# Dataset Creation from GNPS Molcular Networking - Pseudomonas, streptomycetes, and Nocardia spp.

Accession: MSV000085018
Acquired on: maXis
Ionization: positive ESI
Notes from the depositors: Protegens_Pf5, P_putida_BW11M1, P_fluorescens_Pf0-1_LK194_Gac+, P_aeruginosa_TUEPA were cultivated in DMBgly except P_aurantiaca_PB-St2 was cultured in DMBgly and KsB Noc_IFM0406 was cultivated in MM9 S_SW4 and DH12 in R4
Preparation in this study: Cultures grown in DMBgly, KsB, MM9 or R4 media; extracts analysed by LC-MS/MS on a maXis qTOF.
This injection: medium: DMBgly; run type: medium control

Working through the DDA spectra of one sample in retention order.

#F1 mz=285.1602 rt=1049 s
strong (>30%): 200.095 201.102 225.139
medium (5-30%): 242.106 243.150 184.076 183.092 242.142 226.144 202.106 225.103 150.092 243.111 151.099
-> Ion C17H21N2O2+, likely [M+H]+ of C17H20N2O2; structure open.

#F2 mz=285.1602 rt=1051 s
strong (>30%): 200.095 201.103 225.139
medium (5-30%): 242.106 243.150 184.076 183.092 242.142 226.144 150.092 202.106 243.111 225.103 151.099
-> Ion C17H21N2O2+, likely [M+H]+ of C17H20N2O2; structure open.

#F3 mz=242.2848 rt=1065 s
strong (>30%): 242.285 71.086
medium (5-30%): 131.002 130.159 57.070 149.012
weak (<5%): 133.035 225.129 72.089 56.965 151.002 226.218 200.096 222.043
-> Composition C16H36N+; not identified further. Class: Organonitrogen compounds.

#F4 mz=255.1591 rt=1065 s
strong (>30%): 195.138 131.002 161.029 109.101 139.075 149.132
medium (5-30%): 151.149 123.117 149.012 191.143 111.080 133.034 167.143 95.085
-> Composition C14H23O4+; not identified further.

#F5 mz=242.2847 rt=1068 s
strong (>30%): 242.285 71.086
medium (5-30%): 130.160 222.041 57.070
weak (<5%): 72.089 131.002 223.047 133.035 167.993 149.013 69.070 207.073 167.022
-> Composition C16H36N+; not identified further. Class: Organonitrogen compounds.

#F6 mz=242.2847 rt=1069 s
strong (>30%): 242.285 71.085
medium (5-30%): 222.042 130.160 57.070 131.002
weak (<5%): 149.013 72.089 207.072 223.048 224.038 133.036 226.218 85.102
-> Main product ions: 130.160 C8H20N+, 71.085 C5H11+, 57.070 C4H9+. Composition C16H36N+; not identified further. Class: Organonitrogen compounds.

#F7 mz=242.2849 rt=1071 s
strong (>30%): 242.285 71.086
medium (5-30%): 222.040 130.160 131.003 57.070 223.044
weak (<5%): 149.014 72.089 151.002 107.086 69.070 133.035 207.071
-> Composition C16H36N+; not identified further. Class: Organonitrogen compounds.

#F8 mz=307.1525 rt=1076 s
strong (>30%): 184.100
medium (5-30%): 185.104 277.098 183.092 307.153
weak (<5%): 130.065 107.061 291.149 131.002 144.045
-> Unknown.

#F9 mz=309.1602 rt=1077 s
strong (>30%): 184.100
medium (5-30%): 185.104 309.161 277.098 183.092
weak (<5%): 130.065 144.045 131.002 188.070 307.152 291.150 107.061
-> Ion C19H21N2O2+, likely [M+H]+ of C19H20N2O2; structure open.

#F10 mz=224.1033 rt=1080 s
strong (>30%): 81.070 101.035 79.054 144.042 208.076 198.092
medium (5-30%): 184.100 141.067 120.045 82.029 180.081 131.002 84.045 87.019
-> Composition C10H14N3O3+; not identified further.

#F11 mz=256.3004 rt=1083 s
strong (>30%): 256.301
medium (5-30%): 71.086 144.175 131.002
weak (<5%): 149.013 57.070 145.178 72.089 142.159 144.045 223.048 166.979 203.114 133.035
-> Composition C17H38N+; not identified further. Class: Organonitrogen compounds.

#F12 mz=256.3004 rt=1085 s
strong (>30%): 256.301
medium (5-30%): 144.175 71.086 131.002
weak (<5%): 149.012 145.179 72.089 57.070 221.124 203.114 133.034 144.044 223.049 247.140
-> Composition C17H38N+; not identified further. Class: Organonitrogen compounds.

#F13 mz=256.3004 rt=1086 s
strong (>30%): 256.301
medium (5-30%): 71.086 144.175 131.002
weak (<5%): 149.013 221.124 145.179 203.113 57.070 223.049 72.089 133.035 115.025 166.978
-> Peaks explained: 144.175 C9H22N+, 71.086 C5H11+, 57.070 C4H9+. Composition C17H38N+; not identified further. Class: Organonitrogen compounds.

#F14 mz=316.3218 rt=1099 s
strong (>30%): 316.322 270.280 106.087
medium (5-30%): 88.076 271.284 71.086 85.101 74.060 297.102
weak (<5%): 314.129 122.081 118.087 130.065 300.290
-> Assigned ions: 270.280 C17H36NO+, 106.087 C4H12NO2+, 88.076 C4H10NO+, 85.101 C6H13+, 74.060 C3H8NO+, 71.086 C5H11+. Composition C19H42NO2+; not identified further.
Possible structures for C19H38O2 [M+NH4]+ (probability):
FA 19:0, CCCCCCCCCCCCCCCCCCC(=O)O (27%)
Methyl stearate, CCCCCCCCCCCCCCCCCC(=O)OC (3%)
none of these (70%)

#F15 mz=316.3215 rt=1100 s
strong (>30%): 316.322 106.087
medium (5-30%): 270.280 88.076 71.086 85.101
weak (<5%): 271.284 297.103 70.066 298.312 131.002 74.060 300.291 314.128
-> Fragments: 298.312 C19H40NO+, 270.280 C17H36NO+, 85.101 C6H13+, 71.086 C5H11+. Composition C19H42NO2+; not identified further.

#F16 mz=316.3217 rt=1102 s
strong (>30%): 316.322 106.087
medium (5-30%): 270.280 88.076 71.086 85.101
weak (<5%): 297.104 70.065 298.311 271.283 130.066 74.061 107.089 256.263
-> Composition C19H42NO2+; not identified further.

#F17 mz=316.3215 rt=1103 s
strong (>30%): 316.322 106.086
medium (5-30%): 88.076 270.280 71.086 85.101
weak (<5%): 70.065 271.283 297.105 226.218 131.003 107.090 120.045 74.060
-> Composition C19H42NO2+; not identified further.
Possible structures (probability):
2-[2-hydroxyethyl(pentadecyl)amino]ethanol, CCCCCCCCCCCCCCCN(CCO)CCO as [M+H]+ (28%)
FA 19:0, CCCCCCCCCCCCCCCCCCC(=O)O as [M+NH4]+ (11%)
none of these (61%)

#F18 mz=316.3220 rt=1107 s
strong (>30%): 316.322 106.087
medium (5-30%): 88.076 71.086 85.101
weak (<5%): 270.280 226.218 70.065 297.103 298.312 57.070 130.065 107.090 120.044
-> Composition C19H42NO2+; not identified further.

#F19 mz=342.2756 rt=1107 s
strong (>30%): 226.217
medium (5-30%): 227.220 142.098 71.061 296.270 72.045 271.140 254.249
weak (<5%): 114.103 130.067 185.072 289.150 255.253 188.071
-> Formula only (level 4): C18H35N3O3, [M+H]+.

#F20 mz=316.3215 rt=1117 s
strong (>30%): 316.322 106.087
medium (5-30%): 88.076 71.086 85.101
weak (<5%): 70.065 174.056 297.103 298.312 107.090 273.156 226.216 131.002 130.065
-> Composition C19H42NO2+; not identified further.

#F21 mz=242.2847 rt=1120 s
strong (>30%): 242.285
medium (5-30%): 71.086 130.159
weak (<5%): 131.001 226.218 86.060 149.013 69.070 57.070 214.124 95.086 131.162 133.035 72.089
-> Peaks explained: 130.159 C8H20N+, 71.086 C5H11+, 69.070 C5H9+, 57.070 C4H9+. Composition C16H36N+; not identified further. Class: Organonitrogen compounds.

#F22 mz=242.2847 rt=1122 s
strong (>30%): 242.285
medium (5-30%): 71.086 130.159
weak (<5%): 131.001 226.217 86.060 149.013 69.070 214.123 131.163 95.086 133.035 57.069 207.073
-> Main product ions: 130.159 C8H20N+, 71.086 C5H11+, 69.070 C5H9+, 57.069 C4H9+. Composition C16H36N+; not identified further. Class: Organonitrogen compounds.

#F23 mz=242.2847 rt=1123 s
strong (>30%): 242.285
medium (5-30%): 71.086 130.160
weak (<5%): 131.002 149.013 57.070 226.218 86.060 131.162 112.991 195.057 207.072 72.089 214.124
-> Composition C16H36N+; not identified further. Class: Organonitrogen compounds.

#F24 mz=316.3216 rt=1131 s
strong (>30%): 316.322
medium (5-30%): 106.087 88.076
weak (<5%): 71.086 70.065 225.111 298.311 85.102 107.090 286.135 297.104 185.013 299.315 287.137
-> Main product ions: 298.311 C19H40NO+, 85.102 C6H13+, 71.086 C5H11+. Composition C19H42NO2+; not identified further.

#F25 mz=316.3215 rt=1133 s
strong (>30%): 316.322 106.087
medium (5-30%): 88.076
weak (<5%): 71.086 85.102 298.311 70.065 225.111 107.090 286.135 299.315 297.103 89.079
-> Composition C19H42NO2+; not identified further.

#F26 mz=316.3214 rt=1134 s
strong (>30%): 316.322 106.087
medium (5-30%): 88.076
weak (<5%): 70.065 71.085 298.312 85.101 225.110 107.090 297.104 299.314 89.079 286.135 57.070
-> Composition C19H42NO2+; not identified further.

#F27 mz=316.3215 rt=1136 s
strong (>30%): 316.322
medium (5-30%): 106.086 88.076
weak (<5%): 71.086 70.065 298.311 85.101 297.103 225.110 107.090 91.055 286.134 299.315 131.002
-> Peaks explained: 298.311 C19H40NO+, 71.086 C5H11+. Composition C19H42NO2+; not identified further.

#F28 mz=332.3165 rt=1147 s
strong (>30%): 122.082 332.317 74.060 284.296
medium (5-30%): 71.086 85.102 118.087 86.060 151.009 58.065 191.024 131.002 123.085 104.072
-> Composition C19H42NO3+; not identified further. Class: Organonitrogen compounds.
Possible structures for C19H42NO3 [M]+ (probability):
CCCCCCCCCCCCCCC[N+](O)(CCO)CCO (in silico) (15%)
none of these (85%)

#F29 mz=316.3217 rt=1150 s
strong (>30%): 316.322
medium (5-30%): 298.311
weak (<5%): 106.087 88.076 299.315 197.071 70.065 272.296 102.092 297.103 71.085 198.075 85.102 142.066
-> Fragment formulas: 298.311 C19H40NO+, 272.296 C17H38NO+. Composition C19H42NO2+; not identified further.

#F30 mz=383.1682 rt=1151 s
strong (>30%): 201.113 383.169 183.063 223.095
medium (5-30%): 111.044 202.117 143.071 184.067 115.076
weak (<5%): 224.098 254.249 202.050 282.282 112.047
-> Assigned ions: 223.095 C10H16NaO4+, 201.113 C10H17O4+, 183.063 C7H12NaO4+, 111.044 C6H7O2+. Ion C17H28NaO8+, likely [M+Na]+ of C17H28O8; structure open.

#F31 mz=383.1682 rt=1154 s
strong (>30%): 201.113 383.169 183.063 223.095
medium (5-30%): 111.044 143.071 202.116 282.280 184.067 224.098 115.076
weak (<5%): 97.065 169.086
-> Ion C17H28NaO8+, likely [M+Na]+ of C17H28O8; structure open.

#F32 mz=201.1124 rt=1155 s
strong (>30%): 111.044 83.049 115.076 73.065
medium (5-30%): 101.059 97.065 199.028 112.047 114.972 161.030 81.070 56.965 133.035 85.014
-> Peaks explained: 115.076 C6H11O2+, 111.044 C6H7O2+, 83.049 C5H7O+, 73.065 C4H9O+. Composition C10H17O4+; not identified further.

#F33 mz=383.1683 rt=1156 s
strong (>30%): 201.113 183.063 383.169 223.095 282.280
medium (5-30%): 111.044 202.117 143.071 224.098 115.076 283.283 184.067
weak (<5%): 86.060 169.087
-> Assigned ions: 223.095 C10H16NaO4+, 201.113 C10H17O4+, 183.063 C7H12NaO4+, 111.044 C6H7O2+. Ion C17H28NaO8+, likely [M+Na]+ of C17H28O8; structure open.
